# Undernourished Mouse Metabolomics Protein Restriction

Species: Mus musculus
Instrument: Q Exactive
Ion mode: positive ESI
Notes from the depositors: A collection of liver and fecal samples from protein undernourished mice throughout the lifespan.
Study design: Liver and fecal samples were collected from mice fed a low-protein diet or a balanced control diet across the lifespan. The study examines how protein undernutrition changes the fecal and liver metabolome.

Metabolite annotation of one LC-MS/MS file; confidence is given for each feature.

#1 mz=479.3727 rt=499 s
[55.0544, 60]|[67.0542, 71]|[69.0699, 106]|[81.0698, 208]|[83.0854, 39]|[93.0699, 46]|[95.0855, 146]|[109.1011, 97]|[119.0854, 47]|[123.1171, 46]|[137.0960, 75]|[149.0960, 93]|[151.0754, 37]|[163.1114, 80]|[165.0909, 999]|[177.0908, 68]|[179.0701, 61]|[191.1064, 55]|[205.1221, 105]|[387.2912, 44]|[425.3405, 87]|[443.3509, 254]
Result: The ion is C29H51O5+. Class: Prenol lipids. Estimated probability 1.00.
Peak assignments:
  m/z 55.0544 C4H7+
  m/z 67.0542 C5H7+
  m/z 69.0699 C5H9+
  m/z 81.0698 C6H9+
  m/z 93.0699 C7H9+
  m/z 95.0855 C7H11+
  m/z 109.1011 C8H13+
  m/z 119.0854 C9H11+
  m/z 123.1171 C9H15+
  m/z 137.0960 C9H13O+
  m/z 149.0960 C10H13O+
  m/z 163.1114 C11H15O+
  m/z 165.0909 C10H13O2+
  m/z 177.0908 C11H13O2+
  m/z 179.0701 C10H11O3+
  m/z 191.1064 C12H15O2+
  m/z 205.1221 C13H17O2+
  m/z 425.3405 C29H45O2+ (3 H2O lost)
  m/z 443.3509 C29H47O3+ (2 H2O lost)

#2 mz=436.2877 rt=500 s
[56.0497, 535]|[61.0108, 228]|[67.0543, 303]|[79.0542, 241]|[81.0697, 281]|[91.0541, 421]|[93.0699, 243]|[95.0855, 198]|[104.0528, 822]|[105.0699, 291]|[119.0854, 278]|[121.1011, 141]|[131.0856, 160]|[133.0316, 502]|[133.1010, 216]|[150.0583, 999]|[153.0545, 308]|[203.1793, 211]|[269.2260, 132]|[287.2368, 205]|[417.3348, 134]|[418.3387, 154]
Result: Ion C25H42NO3S+, likely [M+H]+ of C25H41NO3S; structure open. Estimated probability 0.97.
Peak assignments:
  m/z 56.0497 C3H6N+
  m/z 61.0108 C2H5S+
  m/z 67.0543 C5H7+
  m/z 79.0542 C6H7+
  m/z 81.0697 C6H9+
  m/z 91.0541 C7H7+
  m/z 93.0699 C7H9+
  m/z 95.0855 C7H11+
  m/z 104.0528 C4H10NS+
  m/z 105.0699 C8H9+
  m/z 119.0854 C9H11+
  m/z 121.1011 C9H13+
  m/z 131.0856 C10H11+
  m/z 133.0316 C5H9O2S+
  m/z 133.1010 C10H13+
  m/z 150.0583 C5H12NO2S+
  m/z 153.0545 C8H9O3+
  m/z 203.1793 C15H23+
  m/z 269.2260 C20H29+ (C5H13NO3S lost)
  m/z 287.2368 C20H31O+ (C5H11NO2S lost)

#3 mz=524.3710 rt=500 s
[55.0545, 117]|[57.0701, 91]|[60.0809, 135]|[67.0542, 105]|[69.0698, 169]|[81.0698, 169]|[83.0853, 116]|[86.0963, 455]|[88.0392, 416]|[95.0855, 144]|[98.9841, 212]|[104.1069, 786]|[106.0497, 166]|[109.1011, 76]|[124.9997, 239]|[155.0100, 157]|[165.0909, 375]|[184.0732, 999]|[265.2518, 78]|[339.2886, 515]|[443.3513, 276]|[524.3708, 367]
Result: Fragments are those of a lysophosphatidylcholine. Mass fits LPC 18:0, C26H54NO7P, as [M+H]+.
Peak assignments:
  m/z 55.0545 C4H7+
  m/z 57.0701 C4H9+
  m/z 60.0809 C3H10N+
  m/z 67.0542 C5H7+
  m/z 69.0698 C5H9+
  m/z 81.0698 C6H9+
  m/z 83.0853 C6H11+
  m/z 86.0963 C5H12N+
  m/z 88.0392 C3H6NO2+
  m/z 95.0855 C7H11+
  m/z 98.9841 H4O4P+
  m/z 104.1069 C5H14NO+
  m/z 106.0497 C3H8NO3+
  m/z 109.1011 C8H13+
  m/z 124.9997 C2H6O4P+
  m/z 155.0100 C3H8O5P+
  m/z 165.0909 C10H13O2+
  m/z 184.0732 C5H15NO4P+
  m/z 265.2518 C18H33O+
  m/z 339.2886 C21H39O3+ (C5H16NO4P lost)
  m/z 524.3708 C26H55NO7P+ (precursor)

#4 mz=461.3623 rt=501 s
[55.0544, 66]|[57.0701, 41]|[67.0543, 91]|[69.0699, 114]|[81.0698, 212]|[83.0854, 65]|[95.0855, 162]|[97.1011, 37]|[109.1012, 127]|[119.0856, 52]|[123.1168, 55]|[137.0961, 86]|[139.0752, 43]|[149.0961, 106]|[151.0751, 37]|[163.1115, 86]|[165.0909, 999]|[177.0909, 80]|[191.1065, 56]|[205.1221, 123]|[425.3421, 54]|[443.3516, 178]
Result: The ion is C29H49O4+. Estimated probability 1.00.
Peak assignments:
  m/z 55.0544 C4H7+
  m/z 57.0701 C4H9+
  m/z 67.0543 C5H7+
  m/z 69.0699 C5H9+
  m/z 81.0698 C6H9+
  m/z 83.0854 C6H11+
  m/z 95.0855 C7H11+
  m/z 109.1012 C8H13+
  m/z 119.0856 C9H11+
  m/z 123.1168 C9H15+
  m/z 137.0961 C9H13O+
  m/z 139.0752 C8H11O2+
  m/z 149.0961 C10H13O+
  m/z 163.1115 C11H15O+
  m/z 165.0909 C10H13O2+
  m/z 177.0909 C11H13O2+
  m/z 191.1065 C12H15O2+
  m/z 205.1221 C13H17O2+
  m/z 425.3421 C29H45O2+ (2 H2O lost)
  m/z 443.3516 C29H47O3+ (H2O lost)

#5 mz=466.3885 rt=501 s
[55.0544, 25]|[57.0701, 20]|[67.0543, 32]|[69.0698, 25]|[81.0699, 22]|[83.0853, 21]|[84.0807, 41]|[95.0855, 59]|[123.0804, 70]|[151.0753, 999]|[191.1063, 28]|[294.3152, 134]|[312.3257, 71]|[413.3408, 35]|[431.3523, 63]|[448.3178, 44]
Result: The ion is best explained as C28H52NO4+.
Peak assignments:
  m/z 84.0807 C5H10N+
  m/z 95.0855 C7H11+
  m/z 123.0804 C8H11O+
  m/z 151.0753 C9H11O2+
  m/z 294.3152 C20H40N+ (C8H12O4 lost)
  m/z 312.3257 C20H42NO+ (C8H10O3 lost)
  m/z 431.3523 C28H47O3+ (H2O + NH3 lost)
